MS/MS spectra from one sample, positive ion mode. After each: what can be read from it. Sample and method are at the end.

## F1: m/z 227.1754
81.0701 5 C6H9+
83.0857 9 C6H11+
93.0699 5 C7H9+
95.0490 2
95.0857 6 C7H11+
97.0647 3
97.1011 3
100.1121 100 C6H14N+
107.0857 6 C8H11+
109.1011 4
111.0807 2
121.0648 2
121.1013 6 C9H13+
125.0597 3
125.0963 2
135.0804 4
135.1171 2
139.0755 3
153.0910 3
163.0753 3
163.1479 4
167.0701 2
181.0856 4
191.1066 2
209.0802 2
209.1653 34 C12H21N2O+ (loss of H2O)
227.1757 58 C12H23N2O2+ (precursor)
Call: Ion formula C12H23N2O2+; adduct and structure open. tR 0.1 min.

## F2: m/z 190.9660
86.9997 2
111.0441 3
129.0101 19
139.0058 9
146.9763 25 C6H5Cl2+ (loss of CO2)
172.9556 100 C7H3Cl2O+ (loss of H2O)
190.9661 86 C7H5Cl2O2+ (precursor)
Call: C7H5Cl2O2+; most likely C7H4Cl2O2 as [M+H]+. No structure assigned. Class: Benzene and substituted derivatives. tR 0.1 min.
Possible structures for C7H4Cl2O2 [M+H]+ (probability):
- 2,4-Dichlorobenzoic acid, O=C(O)c1ccc(Cl)cc1Cl: 30%
- 2,6-dichlorobenzoic acid, O=C(O)c1c(Cl)cccc1Cl: 10%
- 2,5-dichlorobenzoic acid, O=C(O)c1cc(Cl)ccc1Cl: 9%
- 3,4-dichlorobenzoic acid, O=C(O)c1ccc(Cl)c(Cl)c1: 5%
- 2,3-dichlorobenzoic acid, O=C(O)c1cccc(Cl)c1Cl: 5%
- other: 41%

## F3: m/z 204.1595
81.0701 3 C6H9+
84.0446 3 C4H6NO+
84.9599 7
85.0286 8 C4H5O2+
86.0965 3 C5H12N+
87.0442 3 C4H7O2+
96.0810 2 C6H10N+
98.0965 15 C6H12N+
100.1121 2
101.0598 3 C5H9O2+
102.0547 2
102.9704 2
112.0758 3 C6H10NO+ (loss of C4H12O2)
114.0914 9 C6H12NO+ (loss of C4H10O2)
116.1071 5 C6H14NO+ (loss of C4H8O2)
118.1225 3 C6H16NO+ (loss of C4H6O2)
126.0551 3
128.1069 2 C7H14NO+ (loss of C3H8O2)
128.9506 2
138.0551 6
142.1229 6 C8H16NO+ (loss of C2H6O2)
144.0657 2
144.1021 9 C7H14NO2+ (loss of C3H8O)
144.1384 2
146.0965 2
146.1175 4 C7H16NO2+ (loss of C3H6O)
151.0755 3
154.1226 3 C9H16NO+ (loss of CH6O2)
156.1385 14 C9H18NO+ (loss of CH4O2)
162.9735 3
172.1333 28 C9H18NO2+ (loss of CH4O)
174.1490 55 C9H20NO2+ (loss of CH2O)
180.9839 6
186.1138 2
186.1490 18 C10H20NO2+ (loss of H2O)
204.1597 100 C10H22NO3+ (precursor)
Call: Ion formula C10H22NO3+; adduct and structure open. tR 0.7 min.

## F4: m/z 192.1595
81.0701 3 C6H9+
91.0543 10
96.0809 2 C6H10N+ (loss of C3H12O3)
98.0965 31 C6H12N+ (loss of C3H10O3)
100.1121 5
114.0914 4 C6H12NO+ (loss of C3H10O2)
116.1071 14 C6H14NO+ (loss of C3H8O2)
119.0492 10
134.1177 2
138.1278 2 C9H16N+ (loss of 3 H2O)
156.1385 23 C9H18NO+ (loss of 2 H2O)
174.1491 82 C9H20NO2+ (loss of H2O)
192.1593 100 C9H22NO3+ (precursor)
Call: Putatively Triisopropanolamine (C9H21NO3, [M+H]+): CC(O)CN(CC(C)O)CC(C)O. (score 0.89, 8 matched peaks). tR 0.7 min.

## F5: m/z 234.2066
81.0701 2
96.0808 2
98.0965 21 C6H12N+
114.0913 5 C6H12NO+
116.1070 9 C6H14NO+
138.1277 3
156.1384 35 C9H18NO+ (loss of C3H10O2)
174.1489 100 C9H20NO2+ (loss of C3H8O)
216.1598 4
216.1954 3
234.2065 87 C12H28NO3+ (precursor)
Call: Ion formula C12H28NO3+; adduct and structure open. Class: Organooxygen compounds. tR 0.7 min.

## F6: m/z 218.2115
81.0700 1
88.0757 4 C4H10NO+
98.0965 1 C6H12N+
100.1121 2 C6H14N+
102.0914 2 C5H12NO+
106.0863 1 C4H12NO2+
114.0914 2 C6H12NO+
114.1277 1 C7H16N+
118.1227 1 C6H16NO+
130.1226 2 C7H16NO+ (loss of C5H12O)
140.1070 1
142.1226 1
142.1591 1 C9H20N+ (loss of C3H8O2)
144.1383 6 C8H18NO+ (loss of C4H10O)
156.1385 6 C9H18NO+ (loss of C3H10O)
156.1747 3 C10H22N+ (loss of C2H6O2)
158.1178 1
160.1333 1 C8H18NO2+ (loss of C4H10)
162.1489 17 C8H20NO2+ (loss of C4H8)
174.1853 4 C10H24NO+ (loss of C2H4O)
200.1646 2
218.2114 100 C12H28NO2+ (precursor)
Call: Ion formula C12H28NO2+; adduct and structure open. tR 0.7 min.
Possible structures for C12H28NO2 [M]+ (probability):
- dibutyl-bis(2-hydroxyethyl)azanium, CCCC[N+](CCO)(CCO)CCCC: 30%
- other: 70%

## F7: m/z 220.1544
81.0700 3
98.0965 68 C6H12N+
100.1122 2
102.0915 2
103.0391 5 C4H7O3+
114.0915 5 C6H12NO+
116.1071 100 C6H14NO+
142.1228 5 C8H16NO+ (loss of C2H6O3)
142.1592 5 C9H20N+ (loss of CH2O4)
156.1748 2
158.1541 5 C9H20NO+ (loss of CH2O3)
160.1333 20 C8H18NO2+ (loss of C2H4O2)
178.1075 6 C7H16NO4+ (loss of C3H6)
185.0810 2
202.1438 3
220.1545 16 C10H22NO4+ (precursor)
Call: Ion formula C10H22NO4+; adduct and structure open. tR 0.7 min.

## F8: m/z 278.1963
98.0965 17 C6H12N+
103.0390 12 C4H7O3+
114.0914 5 C6H12NO+
116.1070 6 C6H14NO+
138.1278 3
156.1384 33 C9H18NO+
174.1489 100 C9H20NO2+
192.1595 3
218.1388 4 C10H20NO4+ (loss of C3H8O)
236.1494 15 C10H22NO5+ (loss of C3H6)
278.1964 42 C13H28NO5+ (precursor)
Call: C13H28NO5+; most likely C13H27NO5 as [M+H]+. No structure assigned. Class: Carboxylic acids and derivatives. tR 0.7 min.

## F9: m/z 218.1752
81.0701 3
88.0758 21 C4H10NO+
96.0809 3
98.0964 10 C6H12N+
100.1121 21 C6H14N+
102.0913 11 C5H12NO+
106.0863 8 C4H12NO2+
114.0914 13 C6H12NO+
114.1278 11 C7H16N+
118.1227 12 C6H16NO+
130.1226 10 C7H16NO+ (loss of C4H8O2)
138.0547 4
140.1069 4 C8H14NO+ (loss of C3H10O2)
142.1588 5 C9H20N+ (loss of C2H4O3)
144.1201 9
144.1384 37 C8H18NO+ (loss of C3H6O2)
156.1385 52 C9H18NO+ (loss of C2H6O2)
156.1747 34 C10H22N+ (loss of CH2O3)
160.1332 8 C8H18NO2+ (loss of C3H6O)
162.1490 100 C8H20NO2+ (loss of C3H4O)
174.1854 30 C10H24NO+ (loss of CO2)
183.1017 4
200.1646 11 C11H22NO2+ (loss of H2O)
200.1822 4
218.1753 61 C11H24NO3+ (precursor)
Call: Ion formula C11H24NO3+; adduct and structure open. tR 0.8 min.

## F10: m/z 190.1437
105.0335 3
114.0915 9 C6H12NO+ (loss of C3H8O2)
130.1228 5 C7H16NO+ (loss of C2H4O2)
154.1229 6 C9H16NO+ (loss of 2 H2O)
172.1333 100 C9H18NO2+ (loss of H2O)
172.1698 2
190.1437 8 C9H20NO3+ (precursor)
Call: C9H20NO3+; most likely C9H19NO3 as [M+H]+. No structure assigned. tR 0.8 min.

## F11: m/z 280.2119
81.0700 2 C6H9+
96.0808 2
98.0965 20 C6H12N+
114.0914 4 C6H12NO+
116.1070 6 C6H14NO+
138.1277 4 C9H16N+
156.1384 43
160.1333 2 C8H18NO2+
174.1489 54 C9H20NO2+
200.1647 2 C11H22NO2+ (loss of C2H8O3)
204.1593 2 C10H22NO3+ (loss of C3H8O2)
218.1752 24 C11H24NO3+ (loss of C2H6O2)
244.1709 2
262.2019 11 C13H28NO4+ (loss of H2O)
280.2123 100 C13H30NO5+ (precursor)
Call: C13H30NO5+; most likely C13H29NO5 as [M+H]+. No structure assigned. tR 0.8 min.

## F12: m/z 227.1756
81.0701 2
83.0858 6 C6H11+
95.0856 3
100.1122 100 C6H14N+
107.0855 3
109.1012 2
121.1013 3
167.0699 2
209.1653 33 C12H21N2O+ (loss of H2O)
227.1757 60 C12H23N2O2+ (precursor)
Call: Ion formula C12H23N2O2+; adduct and structure open. tR 0.8 min.

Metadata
Source given for the study: environmental samples
Mass spectrometer: Q Exactive
Study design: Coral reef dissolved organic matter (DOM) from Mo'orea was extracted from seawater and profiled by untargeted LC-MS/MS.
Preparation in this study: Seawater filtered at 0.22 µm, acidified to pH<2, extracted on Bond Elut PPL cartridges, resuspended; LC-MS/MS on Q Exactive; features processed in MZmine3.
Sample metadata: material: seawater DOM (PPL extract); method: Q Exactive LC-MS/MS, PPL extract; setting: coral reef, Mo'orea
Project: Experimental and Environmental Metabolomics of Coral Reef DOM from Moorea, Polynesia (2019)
